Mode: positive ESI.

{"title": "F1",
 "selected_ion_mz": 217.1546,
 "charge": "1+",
 "ions": [[55.0547, 5, "C4H7+"], [70.0654, 2], [72.0810, 100, "C4H10N+"], [73.0843, 2], [84.9598, 11], [102.9702, 2], [118.0862, 4], [182.9357, 3], [191.9412, 8], [194.9434, 5], [198.1497, 2], [200.1281, 13, "C10H18NO3+"], [200.9462, 4], [217.1555, 4, "C10H21N2O3+ (precursor)"]]}
-> C10H21N2O3+; most likely C10H20N2O3 as [M+H]+. No structure assigned. Likely class: Carboxylic acids and derivatives. RT 1.9 min.

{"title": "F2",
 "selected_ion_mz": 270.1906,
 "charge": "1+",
 "ions": [[59.0496, 84, "C3H7O+"], [84.9599, 12], [86.0966, 11], [89.0597, 78, "C4H9O2+"], [103.0753, 100, "C5H11O2+ (piece *CCOCCOC)"], [124.0764, 9], [133.0859, 45], [147.1017, 26, "C7H15O3+ (piece *CCOCCOCCOC)"], [177.1115, 9, "C8H17O4+"], [190.9155, 6], [201.0065, 7], [219.0181, 13], [246.9048, 7], [253.1644, 49, "C11H25O6+"]]}
-> [M+NH4]+ of C11H24O6: 2,5,8,11,14-Pentaoxahexadecan-16-ol, COCCOCCOCCOCCOCCO. Likely class: Organooxygen compounds. RT 2.0 min.
Chance of each structure for C11H24O6 [M+NH4]+: 2,5,8,11,14-Pentaoxahexadecan-16-ol, COCCOCCOCCOCCOCCO (0.91) | none of these (0.09)

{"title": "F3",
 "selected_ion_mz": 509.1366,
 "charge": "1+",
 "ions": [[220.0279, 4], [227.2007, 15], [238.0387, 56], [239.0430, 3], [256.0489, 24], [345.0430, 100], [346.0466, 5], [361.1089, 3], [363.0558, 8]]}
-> No confident match or formula. RT 2.0 min.

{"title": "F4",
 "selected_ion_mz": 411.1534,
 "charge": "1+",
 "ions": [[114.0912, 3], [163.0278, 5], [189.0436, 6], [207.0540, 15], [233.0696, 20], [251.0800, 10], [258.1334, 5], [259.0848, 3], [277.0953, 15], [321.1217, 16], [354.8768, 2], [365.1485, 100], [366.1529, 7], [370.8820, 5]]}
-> Not annotated. RT 2.1 min.

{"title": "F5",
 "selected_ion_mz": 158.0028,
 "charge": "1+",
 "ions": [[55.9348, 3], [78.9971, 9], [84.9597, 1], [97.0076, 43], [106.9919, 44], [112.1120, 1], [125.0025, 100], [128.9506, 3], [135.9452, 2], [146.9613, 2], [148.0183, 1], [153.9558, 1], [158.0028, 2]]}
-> No confident match or formula. RT 2.1 min.

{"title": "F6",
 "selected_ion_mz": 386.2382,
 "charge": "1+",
 "ions": [[87.0441, 25, "C4H7O2+"], [89.0597, 62, "C4H9O2+"], [103.0389, 100, "C4H7O3+"], [131.0704, 15, "C6H11O3+"], [133.0859, 59], [147.0651, 15, "C6H11O4+"], [175.0965, 8, "C8H15O4+"], [177.1121, 12, "C8H17O4+"], [191.0913, 8, "C8H15O5+"], [207.1229, 10, "C9H19O5+"], [232.9279, 12], [235.1174, 11], [341.1808, 49, "C14H29O9+"], [386.2355, 9, "C16H36NO9+ (precursor)"]]}
-> C16H36NO9+; most likely C16H32O9 as [M+NH4]+. No structure assigned. RT 2.1 min.
Chance of each structure for C16H32O9 [M+NH4]+: CCOC(=O)COCCOCCOCCOCCOCCOCCO (0.14) | none of these (0.86)

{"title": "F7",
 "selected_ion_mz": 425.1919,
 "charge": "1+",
 "ions": [[69.0702, 12, "C5H9+"], [70.0654, 54, "C4H8N+"], [72.0810, 20, "C4H10N+"], [116.0706, 49, "C5H10NO2+"], [120.0806, 17, "C8H10N+"], [198.0917, 17, "C13H12NO+"], [213.1234, 100, "C10H17N2O3+"], [263.1390, 13, "C14H19N2O3+"], [264.1225, 31, "C14H18NO4+"], [301.0681, 34], [301.0980, 11], [341.1496, 62, "C19H21N2O4+"], [383.0681, 19], [389.1707, 56, "C20H25N2O6+"]]}
-> C20H29N2O8+; most likely C20H28N2O8 as [M+H]+. No structure assigned. Likely class: Carboxylic acids and derivatives. RT 2.2 min.
Chance of each structure for C20H28N2O8 [M+H]+: O=C(CNC(Cc1ccccc1)C(=O)N1CCCC1C(=O)O)C(O)C(O)C(O)CO (in silico) (0.09) | O=C(O)C1CCCN1C(=O)C(Cc1ccccc1)NCC1(O)OC(CO)C(O)C1O (in silico) (0.03) | none of these (0.88)

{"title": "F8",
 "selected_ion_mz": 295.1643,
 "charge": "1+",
 "ions": [[69.0701, 7, "C5H9+"], [84.9598, 4], [86.0965, 38, "C5H12N+"], [87.0440, 8, "C4H7O2+"], [89.0596, 5], [103.0389, 7, "C4H7O3+"], [107.0493, 6, "C7H7O+"], [119.0491, 5, "C8H7O+"], [136.0757, 100, "C8H10NO+"], [238.0389, 6], [258.9655, 5], [273.0539, 7], [277.1528, 6], [295.1648, 12, "C15H23N2O4+ (precursor)"]]}
-> C15H23N2O4+; most likely C15H22N2O4 as [M+H]+. No structure assigned. Likely class: Carboxylic acids and derivatives. RT 2.3 min.

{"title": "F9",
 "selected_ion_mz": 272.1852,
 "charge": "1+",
 "ions": [[58.0656, 100, "C3H8N+"], [81.0700, 10, "C6H9+"], [84.0808, 9, "C5H10N+"], [84.9597, 12], [115.0389, 7, "C5H7O3+"], [123.1168, 29, "C9H15+"], [140.1434, 10, "C9H18N+"], [174.9001, 5], [192.9107, 13], [210.9210, 6], [220.9059, 6], [248.9004, 10], [266.9106, 6], [272.1853, 92, "C14H26NO4+ (precursor)"]]}
-> C14H26NO4+; most likely C14H25NO4 as [M+H]+. No structure assigned. RT 2.3 min.
Chance of each structure for C14H25NO4 [M+H]+: COC(=O)CCC(=O)OC1CC(C)(C)NC(C)(C)C1 (0.30) | CC1(C)CC(OC(=O)CCCC(=O)O)CC(C)(C)N1 (0.28) | CC(CC(=O)OC1CC(C)(C)NC(C)(C)C1)C(=O)O (0.04) | none of these (0.38)

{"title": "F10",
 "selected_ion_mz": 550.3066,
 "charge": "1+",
 "ions": [[59.0165, 2], [70.0652, 2], [87.0439, 3], [89.0598, 100, "C4H9O2+"], [133.0859, 64], [177.1122, 21, "C8H17O4+"], [214.0620, 2], [283.1757, 3], [371.2273, 31, "C16H35O9+"], [437.2360, 3], [438.2377, 3], [444.9686, 2], [447.3487, 3]]}
-> C22H48NO14+; most likely C22H44O14 as [M+NH4]+. No structure assigned. Likely class: Organooxygen compounds. RT 2.3 min.
Chance of each structure for C22H44O14 [M+NH4]+: OCCOCCOCCOCCOCCOCCOCCOCCOC1OC(CO)C(O)C(O)C1O (in silico) (0.20) | none of these (0.80)

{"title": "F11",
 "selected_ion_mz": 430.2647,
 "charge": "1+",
 "ions": [[70.0655, 10], [86.0964, 10], [87.0440, 32, "C4H7O2+"], [89.0597, 76, "C4H9O2+"], [102.0551, 10], [103.0389, 100, "C4H7O3+"], [131.0704, 14, "C6H11O3+"], [133.0859, 57], [147.0648, 24, "C6H11O4+"], [177.1117, 18, "C8H17O4+"], [191.0913, 16, "C8H15O5+"], [289.0839, 15], [385.2056, 20, "C16H33O10+"], [430.2632, 15, "C18H40NO10+ (precursor)"]]}
-> C18H40NO10+; most likely C18H36O10 as [M+NH4]+. No structure assigned. RT 2.4 min.
Chance of each structure for C18H36O10 [M+NH4]+: CCOC(=O)COCCOCCOCCOCCOCCOCCOCCO (0.35) | COC(=O)CCOCCOCCOCCOCCOCCOCCOCCO (0.13) | none of these (0.52)

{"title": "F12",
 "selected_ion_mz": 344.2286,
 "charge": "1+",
 "ions": [[70.0654, 12], [86.0964, 6], [87.0441, 10, "C4H7O2+"], [89.0597, 100, "C4H9O2+ (piece *CCOCCO)"], [116.0709, 5], [133.0859, 62], [158.0926, 7], [175.1189, 7], [177.1121, 13, "C8H17O4+ (piece *CCOCCOCCOCCO)"], [232.9282, 22], [250.9390, 10], [264.1700, 9], [292.1656, 6], [327.2009, 22, "C14H31O8+"]]}
-> [M+NH4]+ of C14H30O8: heptaethylene glycol, OCCOCCOCCOCCOCCOCCOCCO. Likely class: Organooxygen compounds. RT 2.4 min.
Chance of each structure for C14H30O8 [M+NH4]+: heptaethylene glycol, OCCOCCOCCOCCOCCOCCOCCO (0.91) | none of these (0.09)

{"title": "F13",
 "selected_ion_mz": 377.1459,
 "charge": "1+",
 "ions": [[57.0340, 7, "C3H5O+"], [69.0338, 13, "C4H5O+"], [70.0655, 11], [71.0494, 5, "C4H7O+"], [81.0337, 4, "C5H5O+"], [99.0441, 8, "C5H7O2+"], [172.0871, 7, "C10H10N3+"], [216.0774, 6, "C11H10N3O2+"], [227.2011, 9], [243.0876, 100, "C12H11N4O2+ (piece *n1c2nc(=O)nc(O)c-2nc2cc(C)c(C)cc21)"], [244.0914, 6], [263.1388, 4], [359.1352, 3, "C17H19N4O5+"], [377.1458, 78, "C17H21N4O6+ (precursor)"]]}
-> Level 2: Riboflavin | C17H20N4O6 | [M+H]+ | c1(C)cc2nc3c(O)nc(=O)nc-3n(CC(O)C(O)C(O)CO)c2cc1C A positional isomer or stereoisomer could give the same spectrum. Compound class: Organoheterocyclic compounds / Pteridines and derivatives. RT 2.5 min.

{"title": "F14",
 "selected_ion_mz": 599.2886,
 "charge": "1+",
 "ions": [[72.0812, 1], [86.0966, 1], [87.0442, 2, "C4H7O2+"], [89.0598, 7, "C4H9O2+"], [98.8946, 1], [114.0918, 2], [133.0858, 3], [167.0003, 2], [239.9059, 1], [259.1671, 2], [295.1633, 2], [437.2357, 49, "C18H38NaO10+"], [438.2410, 6], [599.2894, 100, "C24H48NaO15+ (precursor)"]]}
-> C24H48NaO15+; most likely C24H48O15 as [M+Na]+. No structure assigned. Likely class: Organooxygen compounds. Another ion of the same compound would help confirm this. RT 2.5 min.

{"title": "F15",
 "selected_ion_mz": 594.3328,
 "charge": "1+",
 "ions": [[73.0650, 1], [87.0442, 5, "C4H7O2+"], [89.0597, 100, "C4H9O2+"], [107.0699, 1], [131.0702, 2], [133.0859, 63], [134.0893, 1], [177.1120, 18, "C8H17O4+"], [221.1386, 3], [283.1752, 1], [327.2014, 1], [415.2541, 22, "C18H39O10+"], [416.2577, 3], [447.3454, 3]]}
-> C24H52NO15+; most likely C24H48O15 as [M+NH4]+. No structure assigned. Likely class: Organooxygen compounds. RT 2.5 min.
Chance of each structure for C24H48O15 [M+NH4]+: OCCOCCOCCOCCOCCOCCOCCOCCOCCOC1OC(CO)C(O)C(O)C1O (in silico) (0.21) | none of these (0.79)

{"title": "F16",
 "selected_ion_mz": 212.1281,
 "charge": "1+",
 "ions": [[87.0440, 3], [96.0807, 3], [123.0803, 1], [124.0757, 100, "C7H10NO+"], [125.0790, 4], [126.0913, 6, "C7H12NO+"], [138.0913, 17, "C8H12NO+"], [140.1068, 1], [148.1119, 1], [166.1226, 6, "C10H16NO+"], [176.1069, 4, "C11H14NO+"], [194.1174, 5, "C11H16NO2+"], [212.1280, 16, "C11H18NO3+ (precursor)"]]}
-> Ion formula C11H18NO3+; adduct and structure open. RT 2.5 min.

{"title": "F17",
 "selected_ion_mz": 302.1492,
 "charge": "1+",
 "ions": [[70.0654, 22], [114.0549, 22], [116.0706, 22], [130.0651, 12], [132.0807, 23, "C9H10N+"], [144.0808, 16, "C10H10N+"], [159.0918, 100, "C10H11N2+"], [160.0952, 5], [170.0600, 26, "C11H8NO+"], [171.0764, 6], [172.0758, 7], [257.1283, 6, "C15H17N2O2+"], [285.1229, 45, "C16H17N2O3+"], [302.1514, 5, "C16H20N3O3+ (precursor)"]]}
-> Tentative: trp-pro (C16H19N3O3, [M+H]+), NC(Cc1c[nH]c2ccccc12)C(=O)N1CCCC1C(=O)O, or a close isomer. (Organic acids and derivatives > Carboxylic acids and derivatives). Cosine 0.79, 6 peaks. RT 2.5 min.

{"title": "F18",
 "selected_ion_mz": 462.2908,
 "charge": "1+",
 "ions": [[70.0655, 9], [86.0964, 8], [87.0441, 33, "C4H7O2+"], [89.0597, 100, "C4H9O2+"], [101.0599, 15, "C5H9O2+"], [103.0390, 13, "C4H7O3+"], [133.0858, 59], [177.1122, 15, "C8H17O4+"], [238.0384, 16], [243.1052, 10], [360.8521, 11], [388.8441, 11], [416.8402, 9], [445.2649, 9, "C19H41O11+"]]}
-> Ion formula C19H44NO11+; adduct and structure open. RT 2.5 min.

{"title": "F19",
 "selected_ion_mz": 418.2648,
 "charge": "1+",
 "ions": [[59.0496, 9, "C3H7O+"], [87.0441, 81, "C4H7O2+"], [89.0597, 100, "C4H9O2+"], [103.0753, 12, "C5H11O2+"], [131.0702, 31, "C6H11O3+"], [133.0859, 63], [163.0964, 6, "C7H15O4+"], [175.0964, 18, "C8H15O4+"], [177.1121, 15, "C8H17O4+"], [195.1229, 5, "C8H19O5+"], [207.1229, 5, "C9H19O5+"], [239.1489, 7, "C10H23O6+"], [283.1745, 10, "C12H27O7+"], [327.2008, 8, "C14H31O8+"]]}
-> C17H40NO10+; most likely C17H36O10 as [M+NH4]+. No structure assigned. RT 2.5 min.

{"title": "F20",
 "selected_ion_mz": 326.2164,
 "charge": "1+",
 "ions": [[70.0654, 3], [73.0286, 8, "C3H5O2+"], [87.0441, 22, "C4H7O2+"], [89.0597, 100, "C4H9O2+"], [103.0389, 2], [115.0754, 30, "C6H11O2+"], [131.0702, 6, "C6H11O3+"], [133.0859, 61], [147.0439, 2], [177.1120, 10, "C8H17O4+"], [221.1379, 3], [281.1588, 3], [309.1902, 2], [326.2171, 29, "C14H32NO7+ (precursor)"]]}
-> C14H32NO7+; most likely C14H28O7 as [M+NH4]+. No structure assigned. RT 2.6 min.
Chance of each structure: 21-Crown-7, C1COCCOCCOCCOCCOCCOCCO1 as [M+NH4]+ (0.45) | C=COCCOCCOCCOCCOCCOCCO as [M+NH4]+ (0.12) | 2-methyl-1,3,6,9,12,15,18-heptaoxacycloicosane, CC1OCCOCCOCCOCCOCCOCCO1 as [M+NH4]+ (0.07) | NCCOCCOCCOCCOCCOCCOCCO as [M+H]+ (0.03) | none of these (0.33)

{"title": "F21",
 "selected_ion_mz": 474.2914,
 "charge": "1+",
 "ions": [[70.0654, 6], [87.0441, 30, "C4H7O2+"], [89.0597, 73, "C4H9O2+"], [103.0390, 100, "C4H7O3+"], [103.0752, 5, "C5H11O2+"], [131.0703, 12, "C6H11O3+"], [133.0859, 60], [147.0652, 12, "C6H11O4+"], [175.0964, 8, "C8H15O4+"], [177.1122, 18, "C8H17O4+"], [191.0913, 6, "C8H15O5+"], [235.1177, 8, "C10H19O6+"], [429.2335, 16, "C18H37O11+"], [474.2893, 6, "C20H44NO11+ (precursor)"]]}
-> C20H44NO11+; most likely C20H40O11 as [M+NH4]+. No structure assigned. RT 2.6 min.
Chance of each structure for C20H40O11 [M+NH4]+: CCOC(=O)COCCOCCOCCOCCOCCOCCOCCOCCO (in silico) (0.19) | none of these (0.81)

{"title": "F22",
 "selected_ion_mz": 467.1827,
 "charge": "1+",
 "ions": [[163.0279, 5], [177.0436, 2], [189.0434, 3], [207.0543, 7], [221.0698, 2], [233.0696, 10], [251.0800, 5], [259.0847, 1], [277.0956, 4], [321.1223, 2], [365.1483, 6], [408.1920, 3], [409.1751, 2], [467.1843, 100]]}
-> Unassigned. RT 2.6 min.

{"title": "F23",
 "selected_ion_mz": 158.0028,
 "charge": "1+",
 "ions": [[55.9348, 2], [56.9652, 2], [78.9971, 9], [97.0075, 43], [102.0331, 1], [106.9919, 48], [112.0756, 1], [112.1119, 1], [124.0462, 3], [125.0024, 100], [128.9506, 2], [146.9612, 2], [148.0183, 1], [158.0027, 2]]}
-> No confident match or formula. RT 2.6 min.

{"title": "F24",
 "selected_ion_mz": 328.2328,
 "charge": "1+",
 "ions": [[70.0654, 7], [73.0287, 4, "C3H5O2+"], [86.0965, 7], [87.0441, 5, "C4H7O2+"], [89.0597, 100, "C4H9O2+"], [90.0630, 4], [107.0490, 4, "C7H7O+"], [120.0808, 4], [133.0859, 67], [136.0756, 10], [177.1119, 10, "C8H17O4+"], [239.1488, 13, "C10H23O6+"], [283.1753, 6, "C12H27O7+"], [311.2057, 11, "C14H31O7+"]]}
-> C14H34NO7+; most likely C14H30O7 as [M+NH4]+. No structure assigned. Likely class: Organooxygen compounds. RT 2.7 min.
Chance of each structure for C14H30O7 [M+NH4]+: CCOCCOCCOCCOCCOCCOCCO (0.48) | CCC(O)COCCOCCOCCOCCOCCO (0.03) | none of these (0.49)

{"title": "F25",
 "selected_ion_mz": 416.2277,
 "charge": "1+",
 "ions": [[81.0700, 12, "C6H9+"], [84.0808, 8, "C5H10N+"], [86.0965, 5, "C5H12N+"], [89.0597, 25, "C4H9O2+"], [99.0440, 6, "C5H7O2+"], [102.0913, 9, "C5H12NO+"], [115.0389, 7, "C5H7O3+"], [123.1168, 39, "C9H15+"], [133.0859, 13], [145.0494, 8, "C6H9O4+"], [159.0652, 27, "C7H11O4+"], [202.1073, 34, "C9H16NO4+"], [216.1232, 100, "C10H18NO4+"], [416.2277, 39, "C20H34NO8+ (precursor)"]]}
-> C20H34NO8+; most likely C20H33NO8 as [M+H]+. No structure assigned. RT 2.7 min.

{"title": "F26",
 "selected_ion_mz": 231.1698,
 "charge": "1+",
 "ions": [[55.0547, 5, "C4H7+"], [70.0654, 2], [72.0810, 100, "C4H10N+"], [84.9598, 6], [86.0965, 32, "C5H12N+"], [132.1019, 8, "C6H14NO2+"], [175.9556, 2], [181.0571, 4], [185.1646, 2], [192.9107, 2], [203.0223, 3], [208.9550, 11], [226.9656, 2], [231.1699, 4, "C11H23N2O3+ (precursor)"]]}
-> Ion formula C11H23N2O3+; adduct and structure open. Likely class: Carboxylic acids and derivatives. RT 2.7 min.

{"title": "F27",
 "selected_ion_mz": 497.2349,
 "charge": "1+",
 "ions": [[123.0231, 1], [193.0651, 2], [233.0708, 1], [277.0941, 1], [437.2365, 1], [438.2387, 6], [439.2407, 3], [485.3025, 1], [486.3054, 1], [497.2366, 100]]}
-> Not annotated. RT 2.7 min.

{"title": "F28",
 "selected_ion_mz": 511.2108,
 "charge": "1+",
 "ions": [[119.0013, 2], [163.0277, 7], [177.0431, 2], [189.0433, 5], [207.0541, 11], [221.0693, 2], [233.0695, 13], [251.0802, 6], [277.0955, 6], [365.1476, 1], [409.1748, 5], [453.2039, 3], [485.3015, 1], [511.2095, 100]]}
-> Unassigned. RT 2.8 min.

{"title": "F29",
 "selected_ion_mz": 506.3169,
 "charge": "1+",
 "ions": [[59.0496, 12, "C3H7O+"], [87.0441, 82, "C4H7O2+"], [89.0597, 100, "C4H9O2+"], [90.0629, 5], [103.0389, 7, "C4H7O3+"], [103.0753, 12, "C5H11O2+"], [121.0858, 6, "C5H13O3+"], [131.0703, 32, "C6H11O3+"], [133.0859, 60], [163.0966, 6, "C7H15O4+"], [175.0964, 15, "C8H15O4+"], [177.1121, 15, "C8H17O4+"], [239.1489, 7, "C10H23O6+"], [283.1745, 7, "C12H27O7+"]]}
-> C21H48NO12+; most likely C21H44O12 as [M+NH4]+. No structure assigned. Likely class: Organooxygen compounds. RT 2.8 min.

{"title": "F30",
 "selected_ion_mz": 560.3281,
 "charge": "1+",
 "ions": [[69.0338, 14, "C4H5O+"], [70.0654, 5], [83.0492, 10, "C5H7O+"], [86.0966, 11], [87.0440, 31, "C4H7O2+"], [89.0597, 100, "C4H9O2+"], [99.0439, 27, "C5H7O2+"], [111.0440, 17, "C6H7O2+"], [131.0704, 5, "C6H11O3+"], [133.0859, 63], [155.0703, 17, "C8H11O3+"], [173.0811, 5, "C8H13O4+"], [177.1120, 13, "C8H17O4+"], [543.2982, 5]]}
-> C24H50NO13+; most likely C24H46O13 as [M+NH4]+. No structure assigned. RT 2.8 min.

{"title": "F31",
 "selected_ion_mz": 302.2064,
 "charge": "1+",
 "ions": [[70.0654, 2], [86.0965, 74, "C5H12N+"], [87.0998, 2], [107.0491, 6, "C7H7O+"], [121.0281, 2], [124.0756, 2], [132.1019, 14, "C6H14NO2+"], [143.1179, 100, "C7H15N2O+"], [144.1215, 3], [159.0653, 3], [159.0918, 3], [171.1128, 19, "C8H15N2O2+"], [257.1287, 2], [285.1230, 2]]}
-> C14H28N3O4+; most likely C14H27N3O4 as [M+H]+. No structure assigned. RT 2.8 min.
Chance of each structure for C14H27N3O4 [M+H]+: Gly-Ile-Ile, CCC(C)C(NC(=O)C(NC(=O)CN)C(C)CC)C(=O)O (0.17) | Gly-Leu-Ile, CCC(C)C(NC(=O)C(CC(C)C)NC(=O)CN)C(=O)O (0.05) | Gly-Ile-Leu, CCC(C)C(NC(=O)CN)C(=O)NC(CC(C)C)C(=O)O (0.04) | none of these (0.74)

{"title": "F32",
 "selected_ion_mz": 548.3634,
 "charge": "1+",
 "ions": [[73.0650, 1], [87.0441, 9, "C4H7O2+"], [89.0597, 100, "C4H9O2+"], [90.0632, 2], [103.0389, 3], [131.0703, 4], [133.0859, 67], [134.0890, 2], [175.0970, 2], [177.1121, 18, "C8H17O4+"], [221.1387, 3], [447.3481, 2], [503.3057, 5, "C22H47O12+"], [548.3643, 3, "C24H54NO12+ (precursor)"]]}
-> C24H54NO12+; most likely C24H50O12 as [M+NH4]+. No structure assigned. Likely class: Organooxygen compounds. RT 2.9 min.
Chance of each structure for C24H50O12 [M+NH4]+: CCOCCOCCOCCOCCOCCOCCOCCOCCOCCOCCOCCO (in silico) (0.13) | none of these (0.87)

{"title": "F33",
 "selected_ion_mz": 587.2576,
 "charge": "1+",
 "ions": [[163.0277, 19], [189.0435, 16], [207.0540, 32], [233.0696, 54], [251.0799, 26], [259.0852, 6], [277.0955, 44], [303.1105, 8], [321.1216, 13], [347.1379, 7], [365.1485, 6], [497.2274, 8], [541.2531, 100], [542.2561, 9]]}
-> Not annotated. RT 2.9 min.

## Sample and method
Organism: Homo sapiens
Instrument: Q Exactive
Study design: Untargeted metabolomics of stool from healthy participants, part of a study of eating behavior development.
Clinical group: healthy
Method: C18 RP-UHPLC, Q Exactive, positive mode
Material: stool
Extract: ethanol-water (9:1)
Dataset: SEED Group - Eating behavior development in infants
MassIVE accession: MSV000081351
